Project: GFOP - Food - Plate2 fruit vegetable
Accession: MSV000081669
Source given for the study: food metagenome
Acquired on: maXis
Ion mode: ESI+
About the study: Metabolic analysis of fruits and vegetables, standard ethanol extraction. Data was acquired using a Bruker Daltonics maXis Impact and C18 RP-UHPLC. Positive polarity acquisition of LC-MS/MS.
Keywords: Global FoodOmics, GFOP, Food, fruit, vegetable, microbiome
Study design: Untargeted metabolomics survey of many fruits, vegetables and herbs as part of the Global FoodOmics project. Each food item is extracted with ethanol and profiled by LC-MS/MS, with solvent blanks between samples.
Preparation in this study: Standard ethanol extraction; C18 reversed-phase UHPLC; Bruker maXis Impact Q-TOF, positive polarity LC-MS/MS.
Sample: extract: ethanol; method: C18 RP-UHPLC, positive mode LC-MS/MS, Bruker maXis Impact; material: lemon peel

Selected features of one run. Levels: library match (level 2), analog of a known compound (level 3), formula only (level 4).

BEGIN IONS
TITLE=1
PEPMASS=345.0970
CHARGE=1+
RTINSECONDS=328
105.035 9
154.026 4
163.075 5 C10H11O2+ (loss of C8H6O5)
164.006 4
177.054 15 C10H9O3+ (loss of C8H8O4)
182.021 10
197.044 58 C9H9O5+ (loss of C9H8O2)
198.047 5
200.032 4
286.047 5
314.041 5
315.049 9 C16H11O7+ (loss of C2H6)
329.065 9 C17H13O7+ (loss of CH4)
330.074 100 C17H14O7+•
331.075 13
332.074 4
345.098 46 C18H17O7+ precursor
END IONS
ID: C18H17O7+; most likely C18H16O7 as [M+H]+. No structure assigned. Likely class: Flavonoids. (p = 0.95).
Chance of each structure for C18H16O7 [M+H]+: Rivularin, COc1cccc(O)c1-c1cc(=O)c2c(O)cc(OC)c(OC)c2o1, p=5%; COc1cc2oc(-c3c(O)cccc3OC)cc(=O)c2c(O)c1OC, p=4%; COc1ccc(-c2cc(=O)c3c(O)c(OC)c(OC)cc3o2)c(O)c1 (in silico), p=3%; none of these, p=88%

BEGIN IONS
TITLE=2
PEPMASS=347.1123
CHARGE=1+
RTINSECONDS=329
154.027 10 C7H6O4+•
177.056 16
182.020 22 C8H6O5+•
197.044 100 C9H9O5+ (loss of C9H10O2)
198.049 14
199.050 7
200.031 6
227.055 13 C10H11O6+ (loss of C8H8O)
315.051 6
330.074 33
331.079 13
332.085 6
345.098 16
END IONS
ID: C18H19O7+; most likely C18H18O7 as [M+H]+. No structure assigned. Likely class: Flavonoids. (p = 0.94).
Chance of each structure for C18H18O7 [M+H]+: COc1cc(C2CC(=O)c3c(cc(OC)c(OC)c3O)O2)ccc1O (in silico), p=13%; 3',5-Dihydroxy-4',6,7-trimethoxyflavanone, COc1ccc(C2CC(=O)c3c(cc(OC)c(OC)c3O)O2)cc1O, p=7%; Agestricin D, COc1cc(C2CC(=O)c3c(cc(OC)c(O)c3OC)O2)ccc1O, p=5%; none of these, p=75%

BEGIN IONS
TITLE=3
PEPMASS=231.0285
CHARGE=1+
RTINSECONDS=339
89.039 9
91.055 7
119.049 9
132.021 20
134.036 8
143.013 19
145.028 26 C9H5O2+ (loss of C3H2O3)
147.044 13 C9H7O2+ (loss of C3O3)
160.015 67
161.019 6
162.031 10
173.023 8
175.039 97 C10H7O3+ (loss of C2O2)
188.010 100
189.014 8
203.034 61 C11H7O4+ (loss of CO)
218.021 63 C11H6O5+•
231.028 18 C12H7O5+ precursor
END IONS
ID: Composition C12H7O5+; not identified further. (p = 0.95)

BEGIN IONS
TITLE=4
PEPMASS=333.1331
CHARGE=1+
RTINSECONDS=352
147.044 11 C9H7O2+ (loss of C9H14O4)
159.043 5 C10H7O2+ (loss of C8H14O4)
203.034 100 C11H7O4+ (loss of C7H14O2)
204.037 11
END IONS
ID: C18H21O6+; most likely C18H20O6 as [M+H]+. No structure assigned. Likely class: Coumarins and derivatives. (p = 0.99).
Chance of each structure for C18H20O6 [M+H]+: CCOC(C)(C)C(O)COc1c2ccoc2cc2oc(=O)ccc12, p=30%; CCOC(COc1c2ccoc2cc2oc(=O)ccc12)C(C)(C)O (in silico), p=3%; none of these, p=67%

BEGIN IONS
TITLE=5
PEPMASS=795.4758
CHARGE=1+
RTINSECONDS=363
342.183 9
359.172 6
399.205 6 C22H23N8+
444.259 8 C22H38NO8+
456.225 6
472.254 9 C24H34N5O5+
541.314 19 C28H41N6O5+
569.308 28 C29H41N6O6+
570.312 8
585.340 7
654.397 15 C34H52N7O6+ (loss of C7H11NO2)
655.402 6
682.390 43 C35H52N7O7+ (loss of C6H11NO)
683.396 13
684.397 7
767.480 19 C40H63N8O7+ (loss of CO)
768.482 11
795.476 100 C41H63N8O8+ precursor
END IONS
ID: C41H63N8O8+; most likely C41H62N8O8 as [M+H]+. No structure assigned. Likely class: Carboxylic acids and derivatives. (p = 0.99).
Chance of each structure for C41H62N8O8 [M+H]+: CC(C)CC1N=C(O)C(CC(C)C)N=C(O)C(CC(C)C)N=C(O)CN=C(O)CN=C(O)C(Cc2ccccc2)N=C(O)C2CCCN2C(=O)C2CCCN2C1=O, p=20%; CCC(C)C1N=C(O)C(CC(C)C)N=C(O)C(CC(C)C)N=C(O)CN=C(O)CN=C(O)C(Cc2ccccc2)N=C(O)C2CCCN2C(=O)C2CCCN2C1=O (in silico), p=5%; CCC(C)C1N=C(O)C(CC(C)C)N=C(O)CN=C(O)CN=C(O)C(Cc2ccccc2)N=C(O)C2CCCN2C(=O)C2CCCN2C(=O)C(CC(C)C)N=C1O (in silico), p=5%; CCC(C)C1N=C(O)CN=C(O)CN=C(O)C(Cc2ccccc2)N=C(O)C2CCCN2C(=O)C2CCCN2C(=O)C(CC(C)C)N=C(O)C(CC(C)C)N=C1O (in silico), p=3%; none of these, p=67%

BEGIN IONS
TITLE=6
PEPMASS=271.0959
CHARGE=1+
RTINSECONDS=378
129.034 4
131.049 11 C9H7O+ (loss of C7H8O3)
147.044 54 C9H7O2+ (loss of C7H8O2)
148.048 9
157.025 4
159.044 6 C10H7O2+ (loss of C6H8O2)
175.039 12 C10H7O3+ (loss of C6H8O)
185.024 5
202.028 3
203.034 100 C11H7O4+ (loss of C5H8)
204.037 7
215.034 3
END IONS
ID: Composition C16H15O4+; not identified further. Likely class: Coumarins and derivatives. (p = 1.00)

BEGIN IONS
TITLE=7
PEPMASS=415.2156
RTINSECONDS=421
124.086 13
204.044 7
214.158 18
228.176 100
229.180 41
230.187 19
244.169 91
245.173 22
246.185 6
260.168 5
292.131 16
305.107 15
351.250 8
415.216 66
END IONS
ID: No confident match or formula.

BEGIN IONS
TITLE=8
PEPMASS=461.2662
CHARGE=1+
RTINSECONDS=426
81.070 8 C6H9+
93.071 5 C7H9+
95.085 9 C7H11+
98.983 10
105.071 3
107.085 4 C8H11+
109.101 8 C8H13+
119.084 4
121.101 12 C9H13+
127.015 18 C2H8O4P+
135.117 6 C10H15+
155.011 13 C3H8O5P+
173.133 3
183.043 8 C5H12O5P+
201.051 7
261.224 6
335.258 100 C21H35O3+ (loss of C2H7O4P)
336.259 33
END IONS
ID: C23H42O7P+; most likely C23H41O7P as [M+H]+. No structure assigned. Likely class: Glycerophospholipids. (p = 1.00).
Chance of each structure for C23H41O7P [M+H]+: CCC=CCC=CCC=CCCCCCCCC(=O)OCC(O)COP(=O)(O)OCC, p=44%; CCC=CCC=CCC=CCCCCCCCC(=O)OC(CO)COP(=O)(O)OCC (in silico), p=4%; none of these, p=52%

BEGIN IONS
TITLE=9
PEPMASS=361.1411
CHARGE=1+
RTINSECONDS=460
224.008 100
225.015 46 C11H6NaO4+ (loss of C10H16)
226.018 6
242.017 16
243.025 9
END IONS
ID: Level 2: 8-geranyloxypsoralen | C21H22O4 | [M+Na]+ | CC(C)=CCCC(C)=CCOc1c2occc2cc2ccc(=O)oc12. Class: Lipids and lipid-like molecules / Prenol lipids.

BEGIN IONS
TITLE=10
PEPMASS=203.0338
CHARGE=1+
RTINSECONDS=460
91.054 6
129.034 14 C9H5O+ (loss of C2H2O3)
131.049 11 C9H7O+ (loss of C2O3)
147.044 100 C9H7O2+ (loss of C2O2)
148.047 7
157.029 4
175.039 11 C10H7O3+ (loss of CO)
203.034 24 C11H7O4+ precursor
END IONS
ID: Composition C11H7O4+; not identified further. Likely class: Coumarins and derivatives. (p = 1.00)

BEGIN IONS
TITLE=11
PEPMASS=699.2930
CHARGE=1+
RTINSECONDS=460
224.008 50
225.015 80 C11H6NaO4+
226.019 10
242.018 9
243.026 13 C11H8NaO5+
361.141 100 C21H22NaO4+
362.145 25
END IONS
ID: Composition C42H44NaO8+; not identified further. Likely class: Prenol lipids. (p = 0.98)

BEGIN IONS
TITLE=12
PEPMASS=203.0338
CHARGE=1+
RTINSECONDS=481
91.055 17
119.049 12 C8H7O+ (loss of C3O3)
131.049 20 C9H7O+ (loss of C2O3)
147.044 100 C9H7O2+ (loss of C2O2)
148.047 8
159.044 10 C10H7O2+ (loss of CO2)
175.038 3
203.034 41 C11H7O4+ precursor
END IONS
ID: C11H7O4+; most likely C11H6O4 as [M+H]+. No structure assigned. Likely class: Coumarins and derivatives. (p = 1.00).
Chance of each structure for C11H6O4 [M+H]+: Xanthotoxol, O=c1ccc2cc3ccoc3c(O)c2o1, p=30%; Bergaptol, O=c1ccc2c(O)c3ccoc3cc2o1, p=8%; none of these, p=62%

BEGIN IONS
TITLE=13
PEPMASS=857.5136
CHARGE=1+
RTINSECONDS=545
283.020 100 C6H13NaO9P+
284.022 6
575.503 16 C37H67O4+
576.505 10
577.519 6 C37H69O4+
578.522 3
597.483 7 C37H66NaO4+
598.493 3
857.514 32 C43H79NaO13P+ precursor
END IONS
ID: C43H79NaO13P+; most likely C43H79O13P as [M+Na]+. No structure assigned. Likely class: Glycerophospholipids. (p = 0.99)

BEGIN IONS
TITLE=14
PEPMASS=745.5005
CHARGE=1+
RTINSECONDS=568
148.997 24
195.003 41
239.235 6
263.238 14 C18H31O+
311.259 8
337.274 11 C21H37O3+
573.488 100 C37H65O4+ (loss of C3H9O6P)
574.490 52
575.507 8
577.518 28 C37H69O4+ (loss of C3H5O6P)
579.531 6
599.504 14 C39H67O4+ (loss of CH7O6P)
601.518 9 C39H69O4+ (loss of CH5O6P)
602.523 10
603.532 9
621.483 13 C34H70O7P+ (loss of C6H4O3)
622.484 7
743.449 9
END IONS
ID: Ion formula probably C40H74O10P+.

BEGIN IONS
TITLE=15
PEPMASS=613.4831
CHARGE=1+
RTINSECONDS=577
81.070 8 C6H9+
109.101 9 C8H13+
119.087 9
121.102 10
133.101 9 C10H13+
135.117 8 C10H15+
145.101 11 C11H13+
147.118 8
161.132 8 C12H17+
259.208 13
261.223 25
333.243 8 C21H33O3+
335.258 49 C21H35O3+
336.262 10
337.272 18
521.437 9 C36H57O2+ (loss of C3H8O3)
595.471 16 C39H63O4+ (loss of H2O)
613.482 100 C39H65O5+ precursor
END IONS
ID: C39H65O5+; most likely C39H64O5 as [M+H]+. No structure assigned. Likely class: Glycerolipids. (p = 0.93)

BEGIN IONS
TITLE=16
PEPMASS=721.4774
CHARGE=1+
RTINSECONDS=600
148.997 100 C2H7NaO4P+
167.008 9 C2H9NaO5P+
239.236 16 C16H31O+
465.236 10 C23H39NaO6P+
551.502 36
552.508 13
573.486 33
574.491 11
575.500 22 C35H68NaO4+ (loss of C4H3O4P)
577.518 12
595.469 63
596.477 23
597.486 22 C37H66NaO4+ (loss of C2H5O4P)
598.479 10
599.504 55
600.510 10
613.487 9
721.477 60 C39H71NaO8P+ precursor
END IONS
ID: [M+Na]+ of C39H71O8P: CCC=CCC=CCC=CCCCCCCCC(=O)OC(COC(=O)CCCCCCCCCCCCCCC)COP(=O)(O)OCC, or an isomer much like it. Likely class: Glycerophospholipids. (p = 0.90).
Chance of each structure for C39H71O8P [M+Na]+: CCC=CCC=CCC=CCCCCCCCC(=O)OC(COC(=O)CCCCCCCCCCCCCCC)COP(=O)(O)OCC, p=27%; CCCC=CCC=CCCCCCCCC(=O)OC(COC(=O)CCCCCCCC=CCCCCCCCC)COP(=O)(O)OCC, p=4%; CCC=CCC=CCC=CCCCCCCCCCC(=O)OC(COC(=O)CCCCCCCCCCCCC)COP(=O)(O)OCC, p=3%; none of these, p=66%

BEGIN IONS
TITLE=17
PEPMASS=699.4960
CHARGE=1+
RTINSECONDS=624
95.086 5 C7H11+
109.101 6 C8H13+
121.100 5
123.119 4
135.115 5
183.041 12 C5H12O5P+
239.236 10 C16H31O+
261.223 7
313.273 14 C19H37O3+
314.275 4
317.246 5
335.257 6 C21H35O3+
573.489 100 C37H65O4+ (loss of C2H7O4P)
574.491 38
575.500 37
576.508 11
577.519 10 C37H69O4+ (loss of C2H3O4P)
599.501 5 C39H67O4+ (loss of H5O4P)
END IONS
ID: C39H72O8P+; most likely C39H71O8P as [M+H]+. No structure assigned. Likely class: Glycerophospholipids. (p = 0.98).
Chance of each structure for C39H71O8P [M+H]+: CCC=CCC=CCC=CCCCCCCCC(=O)OC(COC(=O)CCCCCCCCCCCCCCC)COP(=O)(O)OCC, p=30%; CCC=CCC=CCC=CCCCCCCCC(=O)OCC(COP(=O)(O)OCC)OC(=O)CCCCCCCCCCCCCCC (in silico), p=4%; none of these, p=66%

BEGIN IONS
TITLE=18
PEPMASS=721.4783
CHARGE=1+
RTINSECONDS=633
148.998 100 C2H7NaO4P+
167.009 11 C2H9NaO5P+
443.250 7
465.236 9 C23H39NaO6P+
551.503 17 C35H67O4+ (loss of C4H4NaO4P)
573.490 25
574.489 15
575.500 20 C35H68NaO4+ (loss of C4H3O4P)
576.512 8
577.512 9
595.471 53
596.474 29
597.485 21 C37H66NaO4+ (loss of C2H5O4P)
598.487 8
599.504 28
600.511 9
719.462 6
721.476 64 C39H71NaO8P+ precursor
END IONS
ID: C39H71NaO8P+; most likely C39H71O8P as [M+Na]+. No structure assigned. Likely class: Glycerophospholipids. (p = 0.96).
Chance of each structure for C39H71O8P [M+Na]+: CCC=CCC=CCC=CCCCCCCCC(=O)OC(COC(=O)CCCCCCCCCCCCCCC)COP(=O)(O)OCC, p=30%; CCC=CCC=CCC=CCCCCCCCC(=O)OCC(COP(=O)(O)OCC)OC(=O)CCCCCCCCCCCCCCC (in silico), p=6%; CCCCC=CCCCCCCCC(=O)OCC(COP(=O)(O)OCC)OC(=O)CCCCCCCCCC=CCC=CCCCCC, p=5%; none of these, p=59%

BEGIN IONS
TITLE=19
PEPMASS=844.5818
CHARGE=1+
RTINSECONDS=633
99.081 2 C6H11O+
117.090 2 C6H13O2+
184.073 4 C5H15NO4P+
331.224 2
389.254 2
447.323 2 C24H48O5P+
481.252 2
505.336 2
575.502 2 C37H67O4+
615.502 3 C42H65NO2+•
621.432 2
679.453 2
844.580 100 C49H83NO8P+ precursor
END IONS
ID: The ion is best explained as C49H83NO8P+.

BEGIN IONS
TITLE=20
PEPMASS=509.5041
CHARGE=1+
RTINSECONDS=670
226.214 8
253.262 12
254.248 87 C16H32NO+
255.252 20
271.274 14 C16H35N2O+
272.286 4
281.294 16
282.280 100 C18H36NO+
283.281 22
299.308 14
300.310 5
327.338 5 C20H43N2O+ (loss of C12H22O)
507.328 9
509.506 10 C32H65N2O2+ precursor
END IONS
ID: C32H65N2O2+; most likely C32H64N2O2 as [M+H]+. No structure assigned. Likely class: Fatty Acyls. (p = 0.94).
Chance of each structure for C32H64N2O2 [M+H]+: N-[2-(tetradecanoylamino)ethyl]hexadecanamide, CCCCCCCCCCCCCCCC(=O)NCCNC(=O)CCCCCCCCCCCCC, p=50%; none of these, p=50%
